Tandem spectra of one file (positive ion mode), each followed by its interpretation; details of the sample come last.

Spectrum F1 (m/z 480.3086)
83.093 40
95.090 25
100.081 36
104.112 150
149.135 30
184.075 67
209.062 26
265.253 35
301.223 27
308.295 53 = C20H38NO+
314.284 33
315.286 26
337.272 126
338.269 44 = C20H36NO3+
339.291 999 = C21H39O3+
340.296 276
341.298 74
433.237 33
434.237 69
435.244 29
477.284 53
478.293 92
Annotation: Composition C23H47NO7P+; not identified further. Class: Glycerophospholipids. Confidence 1.00. Retention time: 5.9 min.

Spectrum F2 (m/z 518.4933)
236.239 130 = C16H30N+
237.256 41
250.255 154 = C17H32N+
254.273 30
256.263 40 = C16H34NO+
262.256 999 = C18H32N+
263.259 97
264.269 172 = C18H34N+
265.277 29
280.264 81 = C18H34NO+
281.239 32
282.280 30
382.372 39
489.240 31
489.495 44
500.483 42 = C34H62NO+ loss of H2O
500.504 55
501.483 38
515.364 37
516.417 86
516.481 33
518.491 514 = precursor
Annotation: Composition C34H64NO2+; not identified further. Class: Sphingolipids. Confidence 1.00. Retention time: 9.3 min.

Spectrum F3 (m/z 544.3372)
86.102 57
104.111 341
105.114 23
146.986 86 = C4H4O4P+
184.077 25 = C12H10NO+
339.225 14
339.291 57
340.295 14
485.264 631 = C23H43NaO7P+ loss of C3H9N
486.267 158
487.267 18
541.327 84
541.835 39
542.329 61
542.833 17
544.339 999 = precursor
Annotation: C26H52NNaO7P+; most likely C26H52NO7P as [M+Na]+. No structure assigned. Confidence 0.99. Retention time: 6.2 min.

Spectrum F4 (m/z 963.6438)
104.112 28
184.076 40 = C12H10NO+
216.064 22
310.312 35
341.306 296 = C21H41O3+
342.309 70
421.271 23
464.315 55
480.345 49
482.326 999
483.330 247
484.329 40
963.643 96 = precursor
Annotation: Composition C46H97N2O14P2+; not identified further. Class: Glycerophospholipids. Confidence 0.95. Retention time: 6.5 min.

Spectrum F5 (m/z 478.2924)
81.074 108
83.058 37
91.064 44
95.092 57
110.069 38
129.107 70
133.107 62
135.100 43
155.019 44
166.173 37
184.073 68 = C5H15NO4P+
191.146 38
306.277 61
311.281 39
321.862 41
337.275 999 = C21H37O3+
338.247 62 = C16H37NO4P+
338.280 249
339.341 43
439.266 41
476.363 67
478.292 109 = precursor
Annotation: Composition C23H45NO7P+; not identified further. Class: Glycerophospholipids. Confidence 0.96. Retention time: 5.5 min.

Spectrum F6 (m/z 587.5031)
81.075 137
95.090 168
107.089 102
119.090 104
121.104 129
135.119 115 = C10H15+
137.139 88
149.138 106
163.152 83
167.110 97
177.167 107
207.141 104 = C13H19O2+
221.156 130 = C14H21O2+
235.173 87
264.269 79
269.228 112 = C20H29+
283.263 149 = C18H35O2+
284.268 77
287.239 137 = C20H31O+
305.249 999 = C20H33O2+
306.251 242
312.301 74
Annotation: Composition C38H67O4+; not identified further. Confidence 0.94. Retention time: 9.8 min.

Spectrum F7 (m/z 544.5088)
180.193 22
247.248 28
252.268 133 = C17H34N+
253.270 49
263.250 22
264.211 33
264.270 999 = C18H34N+
265.273 305
266.277 41
282.281 227 = C18H36NO+
285.246 21
514.509 24
524.475 23
526.503 113 = C36H64NO+ loss of H2O
529.466 22
542.395 26
544.510 582 = precursor
Annotation: Composition C36H66NO2+; not identified further. Class: Sphingolipids. Confidence 0.98. Retention time: 9.4 min.

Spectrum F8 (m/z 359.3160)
75.052 84
81.074 115
83.092 121
84.096 79
85.107 291
95.090 296
97.107 109
99.121 90
109.090 58
109.106 121
123.121 167
135.122 67
161.135 93
169.193 70
190.063 57
193.193 75
267.270 774 = C18H35O+ loss of C3H8O3
268.272 158
285.280 194 = C18H37O2+ loss of C3H6O2
341.252 105
341.305 999 = C21H41O3+ loss of H2O
342.308 209
Annotation: C21H43O4+; most likely C21H42O4 as [M+H]+. No structure assigned. Confidence 0.90. Retention time: 7.7 min.

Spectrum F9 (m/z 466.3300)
142.029 26
155.013 40
198.055 19
292.298 33
294.317 561 = C20H40N+
295.321 108
312.326 137 = C20H42NO+
313.331 35
392.292 54 = C20H43NO4P+ loss of C3H6O2
423.290 29 = C21H44O6P+ loss of C2H5N
448.319 92 = C23H47NO5P+ loss of H2O
449.320 24
464.315 43
466.330 999 = precursor
Annotation: C23H49NO6P+; most likely C23H48NO6P as [M+H]+. No structure assigned. Class: Glycerophospholipids. Confidence 0.96. Retention time: 6.7 min.
Candidates for C23H48NO6P [M+H]+, with the chance of each: CCCCCCCCC=CCCCCCCCCNCCOP(=O)(O)OCC(O)CO (in silico) (0.09) | other (0.91)

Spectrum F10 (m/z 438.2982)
142.029 26
155.014 59
175.124 12
198.053 19
266.286 472 = C18H36N+
267.291 97
268.293 17
284.297 139 = C18H38NO+
364.261 28 = C18H39NO4P+ loss of C3H6O2
365.266 10
395.251 32
420.289 53
421.293 15
422.343 10
438.300 999 = precursor
Annotation: [M+H]+ of C21H44NO6P. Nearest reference: LPE O-16:1; the fit is partial. Class: ether lysophosphatidylethanolamine. Retention time: 6.0 min.

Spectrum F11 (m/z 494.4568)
83.091 62
95.091 57
121.105 58
135.120 92
177.165 100 = C13H21+
187.041 95
195.173 84
212.204 331 = C13H26NO+
230.212 521 = C13H28NO2+
231.215 75
236.240 105 = C16H30N+
264.271 266 = C18H34N+
265.254 138 = C18H33O+
266.261 51
429.332 85
453.333 234
459.422 71 = C31H55O2+ loss of H2O + NH3
460.422 58 = C30H54NO2+ loss of CH6O
477.432 457 = C31H57O3+ loss of NH3
478.433 153
492.478 222
494.458 999 = precursor
Annotation: Formula only (level 4): ion C31H60NO3+; adduct uncertain. Retention time: 9.1 min.

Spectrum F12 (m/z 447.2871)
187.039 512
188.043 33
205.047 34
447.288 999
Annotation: C28H40NaO3+; most likely C28H40O3 as [M+Na]+. No structure assigned. Confidence 0.91. Retention time: 8.1 min.

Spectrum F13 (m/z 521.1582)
117.038 65 = C5H9OS+
145.030 209 = C9H5O2+
146.033 25
177.057 999 = C7H13O3S+
178.060 68
345.078 20
345.117 92
346.115 48
371.089 27
441.227 21
443.108 21
484.960 23
521.158 199 = precursor
Annotation: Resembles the [M+H]+ spectrum of Diferuloyl putrescine (COc1cc(C=CC(=O)NCCCCNC(=O)C=Cc2ccc(O)c(OC)c2)ccc1O, m/z 441.2020); the precursor differs by +O3S. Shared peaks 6, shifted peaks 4. Formula C24H28N2O9S, [M+H]+. The link is tentative. Retention time: 3.1 min.

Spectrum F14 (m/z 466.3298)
75.051 9
97.106 10
98.988 19
124.020 13
142.029 25
155.013 33
173.027 14
198.056 24
294.317 333 = C20H40N+
295.321 75
312.327 90 = C20H42NO+
313.331 25
327.329 30 = C21H43O2+
392.291 33 = C20H43NO4P+ loss of C3H6O2
423.288 34 = C21H44O6P+ loss of C2H5N
425.303 145 = C21H46O6P+ loss of C2H3N
426.306 22
448.317 67
450.338 56
451.340 12
464.319 22
466.331 999 = precursor
Annotation: Composition C23H49NO6P+; not identified further. Confidence 1.00. Retention time: 7.3 min.

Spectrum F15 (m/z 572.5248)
83.090 24
252.272 96 = C17H34N+
254.252 30 = C16H32NO+
254.288 37
264.269 248 = C18H34N+
265.259 91
266.254 43
270.281 57 = C17H36NO+
272.257 53
282.280 502 = C18H36NO+
283.285 96
300.291 177 = C18H38NO2+
301.299 55
314.267 34
318.301 71 = C18H40NO3+
518.486 36 = C30H64NO5+ loss of C4H6
536.502 150 = C34H66NO3+ loss of 2 H2O
537.505 44
554.513 484 = C34H68NO4+ loss of H2O
555.516 218
556.519 27
572.526 999 = precursor
Annotation: C34H70NO5+; most likely C34H69NO5 as [M+H]+. No structure assigned. Confidence 0.98. Retention time: 9.1 min.

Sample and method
Species: Homo sapiens
MS platform: impact
Study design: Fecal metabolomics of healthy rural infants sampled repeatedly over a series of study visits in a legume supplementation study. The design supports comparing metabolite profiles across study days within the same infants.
Extract: ethanol-water (9:1)
Method: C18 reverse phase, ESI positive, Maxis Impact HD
Time: day 2
Material: feces
Clinical group: healthy
Data set: Malawi Legume Study
